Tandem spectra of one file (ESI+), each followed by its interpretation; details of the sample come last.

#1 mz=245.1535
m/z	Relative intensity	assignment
81.0700	63	C6H9+
149.0961	648	C10H13O+ loss of C6H8O
150.0995	73
189.1274	79	C13H17O+ loss of C3H4O
201.1272	748	C14H17O+ loss of C2H4O
202.1306	126
203.1430	310	C14H19O+ loss of C2H2O
227.1432	307	C16H19O+ loss of H2O
228.1463	56
245.1535	1000	C16H21O2+ (precursor)
-> Composition C16H21O2+; not identified further. Class: Benzopyrans. (p = 1.00). tR 4.3 min.

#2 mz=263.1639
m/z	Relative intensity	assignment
85.0649	28
127.0753	62	C7H11O2+
137.0960	46	C9H13O+
149.0961	1000	C10H13O+
150.0994	117
201.1272	44	C14H17O+ loss of C2H6O2
223.1167	56
232.1219	37
245.1534	130	C16H21O2+ loss of H2O
246.1567	26
-> Composition C16H23O3+; not identified further. (p = 1.00). tR 4.3 min.

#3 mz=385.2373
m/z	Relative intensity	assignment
131.0855	238	C10H11+
173.0961	357	C12H13O+
185.1324	446	C14H17+
213.1274	655	C15H17O+
231.1380	879	C15H19O2+
321.2209	726	C23H29O+ loss of CH2O2 + H2O
349.2161	323	C24H29O2+ loss of 2 H2O
367.2268	885	C24H31O3+ loss of H2O
368.2302	266
385.2377	1000	C24H33O4+ (precursor)
-> Composition C24H33O4+; not identified further. Class: Steroids and steroid derivatives. (p = 1.00). tR 4.3 min.
Chance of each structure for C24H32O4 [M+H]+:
CC(CCC(=O)O)C1CCC2C3C=CC4=CC(=O)CCC4(C)C3CC(=O)C12C: 0.24
something else: 0.76

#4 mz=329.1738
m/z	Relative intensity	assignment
81.0701	34	C6H9+
95.0855	54	C7H11+
109.1012	51	C8H13+
201.0908	145	C13H13O2+
227.1068	86	C15H15O2+
265.1571	36	C19H21O+ loss of CH2O2 + H2O
283.1688	184	C19H23O2+ loss of CH2O2
284.1723	44
298.1311	37
329.1744	1000	C20H25O4+ (precursor)
-> C20H25O4+; most likely C20H24O4 as [M+H]+. No structure assigned. (p = 0.95). tR 4.4 min.
Chance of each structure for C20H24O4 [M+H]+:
CC1(C(=O)O)CCCC2(C)C3=C(CCC12)C(=O)c1occc1CC3: 0.21
CC1OC(=O)c2cc3c(cc21)CCC1C(C)(C(=O)O)CCCC31C: 0.04
something else: 0.75

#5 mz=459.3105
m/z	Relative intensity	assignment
81.0701	656	C6H9+
95.0856	838	C7H11+
107.0856	632	C8H11+
109.1012	1000	C8H13+
121.1012	567
130.0498	682
147.1170	470	C11H15+
149.0962	831	C10H13O+
159.1169	443	C12H15+
441.2979	662	C28H41O4+ loss of H2O
-> Composition C28H43O5+; not identified further. (p = 0.98). tR 4.4 min.

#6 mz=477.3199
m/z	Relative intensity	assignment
69.0702	483	C5H9+
81.0701	721	C6H9+
95.0856	771	C7H11+
107.0856	537	C8H11+
109.1013	1000	C8H13+
119.0856	459	C9H11+
121.1013	411
149.0962	950	C10H13O+
297.1840	632
315.1952	431	C20H27O3+
-> Composition C28H45O6+; not identified further. (p = 1.00). tR 4.4 min.

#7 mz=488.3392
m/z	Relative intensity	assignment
95.0855	195	C7H11+
100.0757	1000	C5H10NO+
107.0856	167	C8H11+
109.1012	189	C8H13+
118.0863	497	C5H12NO2+
145.1013	182	C11H13+
147.1169	364	C11H15+
325.2523	366	C23H33O+
371.2584	168	C24H35O3+
488.3391	635	C29H46NO5+ (precursor)
-> C29H46NO5+ fits the precursor and fragments; [M+H]+ of C29H45NO5. Structure not assigned. tR 4.4 min.

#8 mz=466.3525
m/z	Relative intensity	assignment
81.0701	150	C6H9+
95.0856	167	C7H11+
97.1013	202	C7H13+
107.0856	148	C8H11+
109.1013	152	C8H13+
347.1280	297
395.2949	544	C27H39O2+ loss of H9NO3
413.3053	1000	C27H41O3+ loss of 2 H2O + NH3
414.3085	206
431.3174	183	C27H43O4+ loss of H2O + NH3
-> C27H48NO5+; most likely C27H44O5 as [M+NH4]+. No structure assigned. Class: Steroids and steroid derivatives. (p = 0.99). tR 4.4 min.

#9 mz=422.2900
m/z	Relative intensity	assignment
81.0701	339	C6H9+
95.0856	359	C7H11+
109.1013	270	C8H13+
323.2368	348	C23H31O+ loss of CH9NO4
341.2475	412
351.2319	583	C24H31O2+ loss of H9NO3
369.2426	1000	C24H33O3+ loss of 2 H2O + NH3
370.2462	332
387.2531	314	C24H35O4+ loss of H2O + NH3
405.2640	571	C24H37O5+ loss of NH3
-> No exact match. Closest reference: 12-Ketolithocholic acid, CC(CCC(=O)O)C1CCC2C3CCC4CC(O)CCC4(C)C3CC(=O)C12C ([M+NH4]+ 408.3108), shifted by +13.9793 (+O -H2). So [M+NH4]+ of C24H36O5. Treat the relationship as a lead only. tR 4.5 min.

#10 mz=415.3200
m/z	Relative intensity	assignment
81.0701	512	C6H9+
95.0856	546	C7H11+
107.0856	383	C8H11+
109.1013	458	C8H13+
135.1169	492	C10H15+
147.1169	439	C11H15+
161.1326	545	C12H17+
255.2110	413	C19H27+
357.2792	1000	C24H37O2+ loss of C3H6O
397.3114	760	C27H41O2+ loss of H2O
-> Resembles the [M+H-H2O]+ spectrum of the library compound (CCOC(=O)CCC(C)C1CCC2C3CCC4CC(O)CCC4(C)C3CC(O)C12C, m/z 403.3207); the precursor differs by +C. That gives C27H43O3+. Treat the relationship as a lead only. tR 4.5 min.

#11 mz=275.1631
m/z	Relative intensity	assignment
55.0547	163	C4H7+
115.0754	411	C6H11O2+
143.0702	228	C7H11O3+
149.0961	213	C10H13O+
199.1116	168	C14H15O+ loss of C3H8O2
201.1274	213	C14H17O+ loss of C3H6O2
215.1428	392	C15H19O+ loss of C2H4O2
243.1379	1000	C16H19O2+ loss of CH4O
244.1414	189
275.1646	523	C17H23O3+ (precursor)
-> Composition C17H23O3+; not identified further. (p = 0.98). tR 4.5 min.

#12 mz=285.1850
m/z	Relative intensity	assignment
95.0855	301	C7H11+
109.1012	1000	C8H13+
131.0855	556	C10H11+
133.1011	332	C10H13+
143.0855	293	C11H11+
157.1012	467	C12H13+
163.0754	466	C10H11O2+
203.1065	878	C13H15O2+ loss of C6H10
239.1794	448	C18H23+ loss of CH2O2
285.1843	607	C19H25O2+ (precursor)
-> Composition C19H25O2+; not identified further. (p = 1.00). tR 4.5 min.

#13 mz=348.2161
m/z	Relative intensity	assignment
95.0855	101	C7H11+
109.1011	215	C8H13+
149.0962	295	C10H13O+
189.0910	97	C12H13O2+
203.1066	443	C13H15O2+
239.1797	127	C18H23+
285.1843	1000	C19H25O2+ loss of CH5NO2
286.1877	229
331.1896	95	C20H27O4+ loss of NH3
348.2190	168	C20H30NO4+ (precursor)
-> C20H30NO4+; most likely C20H26O4 as [M+NH4]+. No structure assigned. Class: Prenol lipids. (p = 0.95). tR 4.6 min.
Chance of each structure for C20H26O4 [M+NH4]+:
CC(C(=O)O)c1ccc2c(c1)CCC1C(C)(C(=O)O)CCCC21C: 0.36
something else: 0.64

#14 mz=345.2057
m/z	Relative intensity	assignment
173.0960	46	C12H13O+
187.1116	375	C13H15O+
188.1150	55
224.1197	42
225.1274	260	C16H17O+
226.1309	45
267.1740	1000	C19H23O+ loss of C2H6O3
268.1772	223
327.1950	274	C21H27O3+ loss of H2O
328.1984	71
-> C21H29O4+; most likely C21H28O4 as [M+H]+. No structure assigned. Class: Prenol lipids. (p = 0.96). tR 4.6 min.
Chance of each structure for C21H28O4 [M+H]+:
COC(=O)C1(C)CCCC2(C)c3ccc(C(C)C)cc3C(=O)C(O)C12: 0.14
Methyl 15-hydroxy-7-oxodehydroabietate, COC(=O)C1(C)CCCC2(C)c3ccc(C(C)(C)O)cc3C(=O)CC12: 0.06
something else: 0.80

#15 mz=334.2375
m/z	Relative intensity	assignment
109.1012	226	C8H13+
149.0961	184	C10H13O+
189.1272	569	C13H17O+
253.1948	480	C19H25+ loss of CH7NO3
271.2052	1000	C19H27O+ loss of CH5NO2
287.2003	234	C19H27O2+ loss of CH5NO
299.1997	379	C20H27O2+ loss of H2O + NH3
315.1925	177
317.2102	182	C20H29O3+ loss of NH3
334.2356	211	C20H32NO3+ (precursor)
-> Composition C20H32NO3+; not identified further. (p = 1.00). tR 4.6 min.

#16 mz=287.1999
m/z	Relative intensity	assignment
81.0700	83	C6H9+
85.0649	74	C5H9O+
95.0855	121	C7H11+
107.0853	109	C8H11+
135.0804	461	C9H11O+
159.1169	87	C12H15+
231.1379	71	C15H19O2+ loss of C4H8
241.1953	167	C18H25+ loss of CH2O2
269.1894	106	C19H25O+ loss of H2O
287.2000	1000	C19H27O2+ (precursor)
-> Composition C19H27O2+; not identified further. (p = 1.00) Possibly an in-source product of scan 15. tR 4.6 min.

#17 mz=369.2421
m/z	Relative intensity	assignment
95.0856	207	C7H11+
107.0855	158	C8H11+
124.0870	165
145.1012	398	C11H13+
149.0961	1000	C10H13O+
150.0996	136
162.0221	142
323.2365	449	C23H31O+ loss of CH2O2
351.2319	215	C24H31O2+ loss of H2O
369.2367	209
-> Composition C24H33O3+; not identified further. (p = 0.97). tR 4.7 min.

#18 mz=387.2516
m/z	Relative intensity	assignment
95.0855	246	C7H11+
107.0855	187	C8H11+
145.1011	562	C11H13+
165.0910	180	C10H13O2+
305.2253	243	C23H29+ loss of CH6O4
323.2365	1000	C23H31O+ loss of CH2O2 + H2O
324.2396	285
351.2315	594	C24H31O2+ loss of 2 H2O
369.2422	679	C24H33O3+ loss of H2O
370.2451	191
-> Composition C24H35O4+; not identified further. Class: Steroids and steroid derivatives. (p = 1.00). tR 4.7 min.
Chance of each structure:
3a-7,12-diketo-cholanic-acid, CC(CCC(=O)O)C1CCC2C3C(=O)CC4CC(O)CCC4(C)C3CC(=O)C12C as [M+H-H2O]+: 0.08
3,12-Dioxo-5beta-chol-7-en-24-oic Acid, CC(CCC(=O)O)C1CCC2C3=CCC4CC(=O)CCC4(C)C3CC(=O)C21C as [M+H]+: 0.08
something else: 0.84

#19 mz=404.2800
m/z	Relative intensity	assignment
81.0701	142	C6H9+
95.0855	174	C7H11+
149.0961	292	C10H13O+
323.2367	728	C23H31O+ loss of CH7NO3
324.2401	175
333.2205	228	C24H29O+ loss of H9NO3
351.2318	464	C24H31O2+ loss of 2 H2O + NH3
369.2424	1000	C24H33O3+ loss of H2O + NH3
370.2458	260
387.2529	300	C24H35O4+ loss of NH3
-> Composition C24H38NO4+; not identified further. Class: Steroids and steroid derivatives. (p = 1.00). tR 4.7 min.

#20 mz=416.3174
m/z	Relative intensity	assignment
81.0700	168	C6H9+
95.0855	191	C7H11+
109.1012	185	C8H13+
121.1012	206
135.1167	422	C10H15+
147.1168	240	C11H15+
161.1326	253	C12H17+
339.2683	178	C24H35O+ loss of C2H7NO2
357.2790	1000	C24H37O2+ loss of C2H5NO
358.2823	291
-> Composition C26H42NO3+; not identified further. Class: Steroids and steroid derivatives. (p = 0.96). tR 4.7 min.

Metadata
Organism or sample type: Rattus norvegicus
Acquired on: Q Exactive
Sample: material: feces
Project: ONR RatStudy
Keywords: Sleep Deprivation
Repository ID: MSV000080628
